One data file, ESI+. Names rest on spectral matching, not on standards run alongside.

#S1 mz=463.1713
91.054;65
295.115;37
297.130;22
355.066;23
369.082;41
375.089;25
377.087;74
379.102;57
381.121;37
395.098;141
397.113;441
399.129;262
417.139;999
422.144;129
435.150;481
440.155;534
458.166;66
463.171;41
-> No confident match or formula. Retention time: 786 s.

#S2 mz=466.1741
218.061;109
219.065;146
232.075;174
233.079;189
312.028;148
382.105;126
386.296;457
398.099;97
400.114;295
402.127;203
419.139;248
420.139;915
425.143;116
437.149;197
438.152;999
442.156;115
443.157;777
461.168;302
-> Not annotated. Retention time: 788 s.

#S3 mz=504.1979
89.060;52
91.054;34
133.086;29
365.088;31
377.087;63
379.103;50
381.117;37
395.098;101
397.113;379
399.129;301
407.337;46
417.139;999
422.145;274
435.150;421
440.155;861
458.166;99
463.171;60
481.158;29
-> No annotation. Retention time: 788 s.

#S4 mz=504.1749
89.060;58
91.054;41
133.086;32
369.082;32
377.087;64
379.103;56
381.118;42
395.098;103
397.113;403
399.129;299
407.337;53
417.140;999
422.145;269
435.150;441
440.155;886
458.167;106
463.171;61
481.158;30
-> Not annotated. Retention time: 788 s.

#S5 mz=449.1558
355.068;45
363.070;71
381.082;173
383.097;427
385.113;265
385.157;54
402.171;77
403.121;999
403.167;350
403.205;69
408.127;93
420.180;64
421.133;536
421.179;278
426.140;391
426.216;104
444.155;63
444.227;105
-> No annotation. Retention time: 789 s.

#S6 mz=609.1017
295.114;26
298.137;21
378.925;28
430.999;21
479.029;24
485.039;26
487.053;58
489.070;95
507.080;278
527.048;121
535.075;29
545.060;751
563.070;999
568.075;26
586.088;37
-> Unassigned. Retention time: 790 s.

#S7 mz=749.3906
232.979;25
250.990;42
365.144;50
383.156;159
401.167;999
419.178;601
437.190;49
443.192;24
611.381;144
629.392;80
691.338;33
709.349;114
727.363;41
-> No confident match or formula. Retention time: 790 s.

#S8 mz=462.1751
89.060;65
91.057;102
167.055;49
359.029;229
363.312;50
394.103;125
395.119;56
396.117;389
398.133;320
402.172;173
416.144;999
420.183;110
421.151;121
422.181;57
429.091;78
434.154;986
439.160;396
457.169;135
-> Not annotated. Retention time: 790 s.

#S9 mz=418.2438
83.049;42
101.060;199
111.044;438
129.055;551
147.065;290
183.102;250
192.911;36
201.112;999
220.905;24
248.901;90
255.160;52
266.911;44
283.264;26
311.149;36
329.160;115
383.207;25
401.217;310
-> [M+NH4]+ of C20H32O8. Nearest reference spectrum (AA-BD)2 cylic, O=C1CCCCC(=O)OCCCCOC(=O)CCCCC(=O)OCCCCO1; the fit is partial, so an isomer is as likely. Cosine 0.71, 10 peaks. Retention time: 791 s.
Annotated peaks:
401.217 = C20H33O8+ (NH3 lost)
255.160 = C14H23O4+
201.112 = C10H17O4+
183.102 = C10H15O3+
147.065 = C6H11O4+
129.055 = C6H9O3+
111.044 = C6H7O2+
101.060 = C5H9O2+
83.049 = C5H7O+

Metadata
Source given for the study: environmental samples
MS platform: Q Exactive
Study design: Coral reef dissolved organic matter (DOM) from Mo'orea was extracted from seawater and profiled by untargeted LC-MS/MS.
Method: Q Exactive LC-MS/MS, PPL extract
Material: seawater DOM (PPL extract)
Setting: coral reef, Mo'orea
Dataset: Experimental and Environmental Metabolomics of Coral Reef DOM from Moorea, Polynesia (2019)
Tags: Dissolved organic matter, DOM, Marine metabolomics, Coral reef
